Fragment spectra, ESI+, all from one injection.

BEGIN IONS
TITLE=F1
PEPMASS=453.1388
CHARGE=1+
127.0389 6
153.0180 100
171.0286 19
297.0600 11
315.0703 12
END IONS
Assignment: Likely formula C21H24O11 ([M+H]+, ion C21H25O11+). Elutes at 244 s.
Peak assignments: 127.0389 C6H7O3+; 153.0180 C7H5O4+; 171.0286 C7H7O5+; 297.0600 C13H13O8+; 315.0703 C13H15O9+
Possible structures for C21H24O11 [M+H]+ (probability): O=C(OCC1OC(Oc2ccc(CCO)cc2)C(O)C(O)C1O)c1cc(O)c(O)c(O)c1 10%; 6'-O-Galloylsalidroside, O=C(OCC1OC(OCCc2ccc(O)cc2)C(O)C(O)C1O)c1cc(O)c(O)c(O)c1 8%; something else 82%

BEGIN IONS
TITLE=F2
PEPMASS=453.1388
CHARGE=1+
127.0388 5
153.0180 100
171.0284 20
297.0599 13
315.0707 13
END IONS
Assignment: Likely formula C21H24O11 ([M+H]+, ion C21H25O11+). Elutes at 239 s.
Peak assignments: 127.0388 C6H7O3+; 153.0180 C7H5O4+; 171.0284 C7H7O5+; 297.0599 C13H13O8+; 315.0707 C13H15O9+
Possible structures for C21H24O11 [M+H]+ (probability): O=C(OCC1OC(Oc2ccc(CCO)cc2)C(O)C(O)C1O)c1cc(O)c(O)c(O)c1 10%; 6'-O-Galloylsalidroside, O=C(OCC1OC(OCCc2ccc(O)cc2)C(O)C(O)C1O)c1cc(O)c(O)c(O)c1 8%; something else 82%

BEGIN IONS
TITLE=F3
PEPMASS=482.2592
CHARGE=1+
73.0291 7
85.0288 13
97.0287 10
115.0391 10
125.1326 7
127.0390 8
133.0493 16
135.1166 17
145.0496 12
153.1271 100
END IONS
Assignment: Likely formula C21H36O11 ([M+NH4]+, ion C21H40NO11+). Elutes at 252 s.
Peak assignments: 73.0291 C3H5O2+; 85.0288 C4H5O2+; 97.0287 C5H5O2+; 115.0391 C5H7O3+; 125.1326 C9H17+; 127.0390 C6H7O3+; 133.0493 C5H9O4+; 135.1166 C10H15+; 145.0496 C6H9O4+; 153.1271 C10H17O+

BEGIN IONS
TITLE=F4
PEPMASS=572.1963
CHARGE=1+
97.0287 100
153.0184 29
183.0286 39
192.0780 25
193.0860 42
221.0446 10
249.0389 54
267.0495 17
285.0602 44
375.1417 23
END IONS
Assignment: Likely formula C25H30O14 ([M+NH4]+, ion C25H34NO14+). Elutes at 264 s.
Peak assignments: 97.0287 C5H5O2+; 153.0184 C7H5O4+; 183.0286 C8H7O5+; 192.0780 C11H12O3+•; 193.0860 C11H13O3+; 221.0446 C11H9O5+; 249.0389 C12H9O6+; 267.0495 C12H11O7+; 285.0602 C12H13O8+

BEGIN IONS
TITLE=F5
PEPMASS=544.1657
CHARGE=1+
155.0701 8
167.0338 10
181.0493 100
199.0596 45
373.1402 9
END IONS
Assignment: Likely formula C23H26O14 ([M+NH4]+, ion C23H30NO14+). Elutes at 259 s.
Peak assignments: 155.0701 C8H11O3+; 167.0338 C8H7O4+; 181.0493 C9H9O4+; 199.0596 C9H11O5+
Possible structures for C23H26O14 [M+NH4]+ (probability): COc1cc(C(=O)OCC2OC(Oc3c(O)cc(C(=O)O)cc3OC)C(O)C(O)C2O)cc(OC)c1O (in silico) 9%; COc1cc(C(=O)OCC2OC(Oc3ccc(C(=O)O)c(O)c3OC)C(O)C(O)C2O)cc(OC)c1O (in silico) 4%; COc1cc(C(=O)OCC2OC(Oc3cc(C(=O)O)cc(OC)c3O)C(O)C(O)C2O)cc(OC)c1O (in silico) 3%; something else 84%

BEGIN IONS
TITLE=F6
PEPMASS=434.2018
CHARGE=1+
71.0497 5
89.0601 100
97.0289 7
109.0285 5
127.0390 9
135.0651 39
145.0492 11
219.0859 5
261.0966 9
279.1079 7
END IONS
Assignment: Likely formula C19H28O10 ([M+NH4]+, ion C19H32NO10+). Elutes at 239 s.
Peak assignments: 71.0497 C4H7O+; 89.0601 C4H9O2+; 97.0289 C5H5O2+; 109.0285 C6H5O2+; 127.0390 C6H7O3+; 135.0651 C5H11O4+; 145.0492 C6H9O4+; 219.0859 C9H15O6+; 261.0966 C11H17O7+; 279.1079 C11H19O8+
Possible structures for C19H28O10 [M+NH4]+ (probability): CC(O)C(C)(O)C(=O)OCC1OC(OCCc2ccc(O)cc2)C(O)C(O)C1O (in silico) 12%; something else 88%

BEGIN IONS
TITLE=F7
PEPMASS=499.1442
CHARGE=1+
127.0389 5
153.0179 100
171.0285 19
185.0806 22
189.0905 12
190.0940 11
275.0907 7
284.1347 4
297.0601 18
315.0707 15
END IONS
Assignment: Likely formula C22H26O13 ([M+H]+, ion C22H27O13+). Likely class: Organooxygen compounds. Elutes at 261 s.
Peak assignments: 127.0389 C6H7O3+; 153.0179 C7H5O4+; 171.0285 C7H7O5+; 185.0806 C9H13O4+; 189.0905 C12H13O2+; 275.0907 C15H15O5+; 297.0601 C13H13O8+; 315.0707 C13H15O9+
Possible structures for C22H26O13 [M+H]+ (probability): COc1cc(OC2OC(COC(=O)c3cc(O)c(O)c(O)c3)C(O)C(O)C2O)cc(OC)c1OC 44%; COc1cc(OC)c(OC2OC(COC(=O)c3cc(O)c(O)c(O)c3)C(O)C(O)C2O)c(OC)c1 3%; something else 53%

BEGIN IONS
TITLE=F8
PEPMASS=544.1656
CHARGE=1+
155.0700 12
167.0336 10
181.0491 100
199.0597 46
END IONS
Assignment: Composition C23H30NO14+; not identified further. Likely class: Tannins. Elutes at 255 s.
Peak assignments: 155.0700 C8H11O3+; 167.0336 C8H7O4+; 181.0491 C9H9O4+; 199.0597 C9H11O5+

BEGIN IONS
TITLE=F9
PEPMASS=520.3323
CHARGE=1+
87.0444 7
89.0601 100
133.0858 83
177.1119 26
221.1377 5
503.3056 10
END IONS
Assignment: Putatively undecaethylene glycol (C22H46O12, [M+NH4]+): OCCOCCOCCOCCOCCOCCOCCOCCOCCOCCOCCO. Compound class: Organic oxygen compounds > Organooxygen compounds. Elutes at 246 s.
Peak assignments: 87.0444 C4H7O2+; 89.0601 C4H9O2+; 133.0858 C6H13O3+; 177.1119 C8H17O4+; 221.1377 C10H21O5+; 503.3056 C22H47O12+

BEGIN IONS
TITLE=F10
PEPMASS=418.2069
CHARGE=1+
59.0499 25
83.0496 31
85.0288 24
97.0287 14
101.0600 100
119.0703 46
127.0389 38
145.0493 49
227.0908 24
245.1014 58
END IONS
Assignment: Likely formula C19H28O9 ([M+NH4]+, ion C19H32NO9+). Elutes at 263 s.
Peak assignments: 59.0499 C3H7O+; 83.0496 C5H7O+; 85.0288 C4H5O2+; 97.0287 C5H5O2+; 101.0600 C5H9O2+; 119.0703 C5H11O3+; 127.0389 C6H7O3+; 145.0493 C6H9O4+; 227.0908 C11H15O5+; 245.1014 C11H17O6+

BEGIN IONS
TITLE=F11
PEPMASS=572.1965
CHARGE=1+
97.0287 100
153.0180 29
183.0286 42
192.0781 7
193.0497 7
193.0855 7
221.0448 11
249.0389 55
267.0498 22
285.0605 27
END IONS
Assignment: Likely formula C25H30O14 ([M+NH4]+, ion C25H34NO14+). Elutes at 261 s.
Peak assignments: 97.0287 C5H5O2+; 153.0180 C7H5O4+; 183.0286 C8H7O5+; 193.0497 C10H9O4+; 193.0855 C11H13O3+; 221.0448 C11H9O5+; 249.0389 C12H9O6+; 267.0498 C12H11O7+; 285.0605 C12H13O8+

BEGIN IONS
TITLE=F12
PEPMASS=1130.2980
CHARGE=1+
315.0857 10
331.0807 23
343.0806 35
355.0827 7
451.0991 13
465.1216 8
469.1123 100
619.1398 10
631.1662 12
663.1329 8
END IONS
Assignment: Unassigned. Elutes at 251 s.

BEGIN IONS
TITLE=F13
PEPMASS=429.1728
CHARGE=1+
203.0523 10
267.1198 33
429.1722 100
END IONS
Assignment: Likely formula C18H30O10 ([M+Na]+, ion C18H30NaO10+). Elutes at 264 s.
Peak assignments: 203.0523 C6H12NaO6+; 267.1198 C12H20NaO5+; 429.1722 C18H30NaO10+ (precursor)

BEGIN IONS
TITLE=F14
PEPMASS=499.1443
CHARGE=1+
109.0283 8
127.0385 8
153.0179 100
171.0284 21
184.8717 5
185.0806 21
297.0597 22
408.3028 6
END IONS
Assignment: Composition C22H27O13+; not identified further. Likely class: Organooxygen compounds. Elutes at 263 s.
Peak assignments: 109.0283 C6H5O2+; 127.0385 C6H7O3+; 153.0179 C7H5O4+; 171.0284 C7H7O5+; 185.0806 C9H13O4+; 297.0597 C13H13O8+

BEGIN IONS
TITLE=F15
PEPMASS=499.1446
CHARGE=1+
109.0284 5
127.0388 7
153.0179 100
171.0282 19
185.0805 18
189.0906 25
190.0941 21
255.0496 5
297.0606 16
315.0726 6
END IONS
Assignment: Likely formula C22H26O13 ([M+H]+, ion C22H27O13+). Likely class: Organooxygen compounds. Elutes at 260 s.
Peak assignments: 109.0284 C6H5O2+; 127.0388 C6H7O3+; 153.0179 C7H5O4+; 171.0282 C7H7O5+; 185.0805 C9H13O4+; 189.0906 C12H13O2+; 255.0496 C11H11O7+; 297.0606 C13H13O8+
Possible structures for C22H26O13 [M+H]+ (probability): COc1cc(OC2OC(COC(=O)c3cc(O)c(O)c(O)c3)C(O)C(O)C2O)cc(OC)c1OC 44%; COc1cc(OC)c(OC2OC(COC(=O)c3cc(O)c(O)c(O)c3)C(O)C(O)C2O)c(OC)c1 3%; something else 53%

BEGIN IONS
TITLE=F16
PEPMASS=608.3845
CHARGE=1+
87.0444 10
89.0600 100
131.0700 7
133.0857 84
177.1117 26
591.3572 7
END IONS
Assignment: [M+NH4]+ of C26H54O14. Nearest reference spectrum HO-PEG13-OH, OCCOCCOCCOCCOCCOCCOCCOCCOCCOCCOCCOCCOCCO; the fit is partial, so an isomer is as likely. Elutes at 257 s.
Peak assignments: 87.0444 C4H7O2+; 89.0600 C4H9O2+; 133.0857 C6H13O3+; 177.1117 C8H17O4+

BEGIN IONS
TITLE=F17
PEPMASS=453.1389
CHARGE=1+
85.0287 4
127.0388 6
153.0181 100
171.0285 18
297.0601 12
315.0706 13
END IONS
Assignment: Likely formula C21H24O11 ([M+H]+, ion C21H25O11+). Elutes at 243 s.
Peak assignments: 85.0287 C4H5O2+; 127.0388 C6H7O3+; 153.0181 C7H5O4+; 171.0285 C7H7O5+; 297.0601 C13H13O8+; 315.0706 C13H15O9+
Possible structures for C21H24O11 [M+H]+ (probability): O=C(OCC1OC(Oc2ccc(CCO)cc2)C(O)C(O)C1O)c1cc(O)c(O)c(O)c1 10%; 6'-O-Galloylsalidroside, O=C(OCC1OC(OCCc2ccc(O)cc2)C(O)C(O)C1O)c1cc(O)c(O)c(O)c1 8%; something else 82%

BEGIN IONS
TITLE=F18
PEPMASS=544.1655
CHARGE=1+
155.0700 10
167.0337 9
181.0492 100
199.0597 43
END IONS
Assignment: Likely formula C23H26O14 ([M+NH4]+, ion C23H30NO14+). Likely class: Tannins. Elutes at 256 s.
Peak assignments: 155.0700 C8H11O3+; 167.0337 C8H7O4+; 181.0492 C9H9O4+; 199.0597 C9H11O5+
Possible structures for C23H26O14 [M+NH4]+ (probability): COc1cc(C(=O)OCC2OC(Oc3c(O)cc(C(=O)O)cc3OC)C(O)C(O)C2O)cc(OC)c1O (in silico) 9%; COc1cc(C(=O)OCC2OC(Oc3ccc(C(=O)O)c(O)c3OC)C(O)C(O)C2O)cc(OC)c1O (in silico) 4%; COc1cc(C(=O)OCC2OC(Oc3cc(C(=O)O)cc(OC)c3O)C(O)C(O)C2O)cc(OC)c1O (in silico) 3%; something else 84%

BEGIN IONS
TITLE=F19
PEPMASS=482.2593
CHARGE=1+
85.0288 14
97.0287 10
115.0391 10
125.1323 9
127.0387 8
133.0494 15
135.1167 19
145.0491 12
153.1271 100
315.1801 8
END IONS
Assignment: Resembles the [M+NH4]+ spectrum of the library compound (CC(O)C=CC1C(C)CC(OC2OC(COC3OCC(O)(CO)C3O)C(O)C(O)C2O)CC1(C)C, m/z 524.3065); the precursor differs by -C3H6. That gives C21H36O11 ([M+NH4]+). The scaffold is a hypothesis. Elutes at 251 s.
Peak assignments: 85.0288 C4H5O2+; 97.0287 C5H5O2+; 115.0391 C5H7O3+; 127.0387 C6H7O3+; 133.0494 C5H9O4+; 135.1167 C10H15+; 145.0491 C6H9O4+; 153.1271 C10H17O+; 315.1801 C16H27O6+

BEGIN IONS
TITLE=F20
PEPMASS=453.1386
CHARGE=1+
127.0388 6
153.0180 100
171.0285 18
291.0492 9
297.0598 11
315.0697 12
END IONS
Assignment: Likely formula C21H24O11 ([M+H]+, ion C21H25O11+). Elutes at 240 s.
Peak assignments: 127.0388 C6H7O3+; 153.0180 C7H5O4+; 171.0285 C7H7O5+; 291.0492 C14H11O7+; 297.0598 C13H13O8+
Possible structures for C21H24O11 [M+H]+ (probability): O=C(OCC1OC(Oc2ccc(CCO)cc2)C(O)C(O)C1O)c1cc(O)c(O)c(O)c1 10%; 6'-O-Galloylsalidroside, O=C(OCC1OC(OCCc2ccc(O)cc2)C(O)C(O)C1O)c1cc(O)c(O)c(O)c1 8%; something else 82%

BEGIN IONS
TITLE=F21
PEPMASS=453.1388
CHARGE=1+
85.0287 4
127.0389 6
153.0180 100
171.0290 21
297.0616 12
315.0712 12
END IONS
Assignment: Likely formula C21H24O11 ([M+H]+, ion C21H25O11+). Elutes at 248 s.
Peak assignments: 85.0287 C4H5O2+; 127.0389 C6H7O3+; 153.0180 C7H5O4+; 171.0290 C7H7O5+; 315.0712 C13H15O9+
Possible structures for C21H24O11 [M+H]+ (probability): O=C(OCC1OC(Oc2ccc(CCO)cc2)C(O)C(O)C1O)c1cc(O)c(O)c(O)c1 10%; 6'-O-Galloylsalidroside, O=C(OCC1OC(OCCc2ccc(O)cc2)C(O)C(O)C1O)c1cc(O)c(O)c(O)c1 8%; something else 82%

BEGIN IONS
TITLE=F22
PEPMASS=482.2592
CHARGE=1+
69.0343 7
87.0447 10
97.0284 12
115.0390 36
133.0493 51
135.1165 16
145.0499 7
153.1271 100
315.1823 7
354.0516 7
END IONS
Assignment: Likely formula C21H36O11 ([M+NH4]+, ion C21H40NO11+). Elutes at 258 s.
Peak assignments: 69.0343 C4H5O+; 87.0447 C4H7O2+; 97.0284 C5H5O2+; 115.0390 C5H7O3+; 133.0493 C5H9O4+; 135.1165 C10H15+; 145.0499 C6H9O4+; 153.1271 C10H17O+

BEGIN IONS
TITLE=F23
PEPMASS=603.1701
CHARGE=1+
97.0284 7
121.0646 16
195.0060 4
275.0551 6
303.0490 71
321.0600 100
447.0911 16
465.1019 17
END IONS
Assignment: Likely formula C29H30O14 ([M+H]+, ion C29H31O14+). Elutes at 264 s.
Peak assignments: 97.0284 C5H5O2+; 121.0646 C8H9O+; 275.0551 C14H11O6+; 303.0490 C15H11O7+; 321.0600 C15H13O8+; 447.0911 C21H19O11+; 465.1019 C21H21O12+

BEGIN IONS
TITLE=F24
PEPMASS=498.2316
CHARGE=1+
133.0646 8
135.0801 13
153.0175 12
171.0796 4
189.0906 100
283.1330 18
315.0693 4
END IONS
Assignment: Not annotated. Elutes at 259 s.

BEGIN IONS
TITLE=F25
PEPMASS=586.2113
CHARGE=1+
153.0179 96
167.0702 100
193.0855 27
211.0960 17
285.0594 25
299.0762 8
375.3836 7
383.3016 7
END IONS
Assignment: Likely formula C26H32O14 ([M+NH4]+, ion C26H36NO14+). Elutes at 270 s.
Peak assignments: 153.0179 C7H5O4+; 167.0702 C9H11O3+; 193.0855 C11H13O3+; 211.0960 C11H15O4+; 299.0762 C13H15O8+

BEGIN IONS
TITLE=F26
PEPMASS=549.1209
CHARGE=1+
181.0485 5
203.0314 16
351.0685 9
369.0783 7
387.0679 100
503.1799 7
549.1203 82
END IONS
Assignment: Likely formula C23H26O14 ([M+Na]+, ion C23H26NaO14+). Elutes at 257 s.
Peak assignments: 203.0314 C9H8NaO4+; 351.0685 C14H16NaO9+; 369.0783 C14H18NaO10+; 387.0679 C17H16NaO9+; 549.1203 C23H26NaO14+ (precursor)
Possible structures for C23H26O14 [M+Na]+ (probability): COc1cc(C(=O)Oc2cc(O)cc(O)c2CC(=O)OC2OC(CO)C(O)C(O)C2O)cc(OC)c1O (in silico) 14%; COc1cc(C(=O)Oc2cc(OC3OC(CO)C(O)C(O)C3O)cc(O)c2CC(=O)O)cc(OC)c1O (in silico) 7%; something else 79%

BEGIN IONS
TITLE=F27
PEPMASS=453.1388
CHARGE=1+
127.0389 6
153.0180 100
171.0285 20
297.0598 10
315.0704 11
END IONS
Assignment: Likely formula C21H24O11 ([M+H]+, ion C21H25O11+). Elutes at 247 s.
Peak assignments: 127.0389 C6H7O3+; 153.0180 C7H5O4+; 171.0285 C7H7O5+; 297.0598 C13H13O8+; 315.0704 C13H15O9+
Possible structures for C21H24O11 [M+H]+ (probability): O=C(OCC1OC(Oc2ccc(CCO)cc2)C(O)C(O)C1O)c1cc(O)c(O)c(O)c1 10%; 6'-O-Galloylsalidroside, O=C(OCC1OC(OCCc2ccc(O)cc2)C(O)C(O)C1O)c1cc(O)c(O)c(O)c1 8%; something else 82%

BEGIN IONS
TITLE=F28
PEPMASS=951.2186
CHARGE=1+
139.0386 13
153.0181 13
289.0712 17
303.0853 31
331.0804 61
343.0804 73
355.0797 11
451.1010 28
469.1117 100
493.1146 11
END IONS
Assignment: No confident match or formula. Elutes at 260 s.

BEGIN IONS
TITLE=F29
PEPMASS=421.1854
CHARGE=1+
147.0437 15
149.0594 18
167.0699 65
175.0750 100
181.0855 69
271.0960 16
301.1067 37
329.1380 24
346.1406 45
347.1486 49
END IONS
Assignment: Likely formula C22H28O8 ([M+H]+, ion C22H29O8+). Elutes at 265 s.
Peak assignments: 147.0437 C9H7O2+; 149.0594 C9H9O2+; 167.0699 C9H11O3+; 175.0750 C11H11O2+; 181.0855 C10H13O3+; 271.0960 C16H15O4+; 301.1067 C17H17O5+; 329.1380 C19H21O5+; 346.1406 C19H22O6+•; 347.1486 C19H23O6+

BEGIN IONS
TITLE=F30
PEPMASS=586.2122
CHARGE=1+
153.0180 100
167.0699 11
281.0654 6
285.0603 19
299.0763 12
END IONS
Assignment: Likely formula C26H32O14 ([M+NH4]+, ion C26H36NO14+). Elutes at 269 s.
Peak assignments: 153.0180 C7H5O4+; 167.0699 C9H11O3+; 281.0654 C13H13O7+; 285.0603 C12H13O8+; 299.0763 C13H15O8+

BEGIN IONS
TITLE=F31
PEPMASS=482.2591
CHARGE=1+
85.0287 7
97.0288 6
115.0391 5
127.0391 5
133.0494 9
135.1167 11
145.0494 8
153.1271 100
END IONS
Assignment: Likely formula C21H36O11 ([M+NH4]+, ion C21H40NO11+). Elutes at 270 s.
Peak assignments: 85.0287 C4H5O2+; 97.0288 C5H5O2+; 115.0391 C5H7O3+; 127.0391 C6H7O3+; 133.0494 C5H9O4+; 135.1167 C10H15+; 145.0494 C6H9O4+; 153.1271 C10H17O+
Possible structures for C21H36O11 [M+NH4]+ (probability): C=CC1(C)CCC(C(C)(C)OC2OC(COC3OCC(O)(CO)C3O)C(O)C(O)C2O)O1 13%; CC1(C)C2CCC(O)(COC3OC(COC4OCC(O)(CO)C4O)C(O)C(O)C3O)C1C2 4%; CC1(C)OC2(C)CCC1CC2OC1OC(COC2OCC(O)(CO)C2O)C(O)C(O)C1O 4%; Linalool oxide D 3-[apiosyl-(1->6)-glucoside], C=CC1(C)CCC(OC2OC(COC3OCC(O)(CO)C3O)C(O)C(O)C2O)C(C)(C)O1 4%; something else 75%

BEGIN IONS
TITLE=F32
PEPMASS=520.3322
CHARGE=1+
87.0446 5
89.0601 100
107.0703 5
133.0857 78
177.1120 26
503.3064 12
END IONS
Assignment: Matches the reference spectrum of undecaethylene glycol. Formula C22H46O12, ion [M+NH4]+, structure OCCOCCOCCOCCOCCOCCOCCOCCOCCOCCOCCO. Class: Organic oxygen compounds / Organooxygen compounds. Elutes at 248 s.
Peak assignments: 87.0446 C4H7O2+; 89.0601 C4H9O2+; 133.0857 C6H13O3+; 177.1120 C8H17O4+; 503.3064 C22H47O12+

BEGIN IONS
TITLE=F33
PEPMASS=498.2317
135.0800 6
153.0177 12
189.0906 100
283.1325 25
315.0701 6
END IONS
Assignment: No confident match or formula. Elutes at 260 s.

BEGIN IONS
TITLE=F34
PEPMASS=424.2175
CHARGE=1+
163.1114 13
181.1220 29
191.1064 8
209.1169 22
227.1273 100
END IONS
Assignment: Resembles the [M+NH4]+ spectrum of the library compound (CC1=C(COC2OC(CO)C(O)C(O)C2O)C(C(CO)C(=O)O)CC1, m/z 380.1915); the precursor differs by +C2H4O. So [M+NH4]+ of C18H30O10. The scaffold is a hypothesis. Elutes at 265 s.
Peak assignments: 163.1114 C11H15O+; 181.1220 C11H17O2+; 191.1064 C12H15O2+; 209.1169 C12H17O3+; 227.1273 C12H19O4+

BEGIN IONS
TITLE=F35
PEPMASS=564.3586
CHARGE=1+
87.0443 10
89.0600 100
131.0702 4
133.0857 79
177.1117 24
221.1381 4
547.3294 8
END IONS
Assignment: Level 2: dodecaethylene glycol | C24H50O13 | [M+NH4]+ | OCCOCCOCCOCCOCCOCCOCCOCCOCCOCCOCCOCCO. Elutes at 252 s.
Peak assignments: 87.0443 C4H7O2+; 89.0600 C4H9O2+; 131.0702 C6H11O3+; 133.0857 C6H13O3+; 177.1117 C8H17O4+; 221.1381 C10H21O5+

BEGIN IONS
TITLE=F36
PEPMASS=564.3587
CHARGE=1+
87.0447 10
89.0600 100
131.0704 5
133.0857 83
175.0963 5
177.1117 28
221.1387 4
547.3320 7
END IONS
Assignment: [M+NH4]+ of dodecaethylene glycol (C24H50O13); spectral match. OCCOCCOCCOCCOCCOCCOCCOCCOCCOCCOCCOCCO. Belongs to Organic oxygen compounds / Organooxygen compounds. Elutes at 254 s.
Peak assignments: 87.0447 C4H7O2+; 89.0600 C4H9O2+; 131.0704 C6H11O3+; 133.0857 C6H13O3+; 175.0963 C8H15O4+; 177.1117 C8H17O4+; 221.1387 C10H21O5+; 547.3320 C24H51O13+

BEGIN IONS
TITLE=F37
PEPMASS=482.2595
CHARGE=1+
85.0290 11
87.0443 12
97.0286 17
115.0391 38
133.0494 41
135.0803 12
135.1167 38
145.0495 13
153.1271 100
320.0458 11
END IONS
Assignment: Likely formula C21H36O11 ([M+NH4]+, ion C21H40NO11+). Elutes at 256 s.
Peak assignments: 85.0290 C4H5O2+; 87.0443 C4H7O2+; 97.0286 C5H5O2+; 115.0391 C5H7O3+; 133.0494 C5H9O4+; 135.0803 C9H11O+; 135.1167 C10H15+; 145.0495 C6H9O4+; 153.1271 C10H17O+
Possible structures for C21H36O11 [M+NH4]+ (probability): C=CC1(C)CCC(C(C)(C)OC2OC(COC3OCC(O)(CO)C3O)C(O)C(O)C2O)O1 13%; CC1(C)C2CCC(O)(COC3OC(COC4OCC(O)(CO)C4O)C(O)C(O)C3O)C1C2 4%; CC1(C)OC2(C)CCC1CC2OC1OC(COC2OCC(O)(CO)C2O)C(O)C(O)C1O 4%; Linalool oxide D 3-[apiosyl-(1->6)-glucoside], C=CC1(C)CCC(OC2OC(COC3OCC(O)(CO)C3O)C(O)C(O)C2O)C(C)(C)O1 4%; something else 75%

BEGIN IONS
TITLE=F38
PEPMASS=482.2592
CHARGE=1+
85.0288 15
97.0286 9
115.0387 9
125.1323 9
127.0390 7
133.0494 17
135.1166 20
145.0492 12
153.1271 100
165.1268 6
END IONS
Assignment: Likely formula C21H36O11 ([M+NH4]+, ion C21H40NO11+). Elutes at 250 s.
Peak assignments: 85.0288 C4H5O2+; 97.0286 C5H5O2+; 115.0387 C5H7O3+; 125.1323 C9H17+; 127.0390 C6H7O3+; 133.0494 C5H9O4+; 135.1166 C10H15+; 145.0492 C6H9O4+; 153.1271 C10H17O+; 165.1268 C11H17O+

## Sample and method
Species: Loropetalum chinense
Instrument: Orbitrap Fusion
Study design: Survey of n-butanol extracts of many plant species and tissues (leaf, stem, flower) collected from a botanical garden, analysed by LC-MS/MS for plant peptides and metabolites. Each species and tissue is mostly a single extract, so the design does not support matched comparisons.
Material: stem
Setting: botanical garden, adult live plants
Dataset: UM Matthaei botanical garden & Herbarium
Tags: Plant peptides
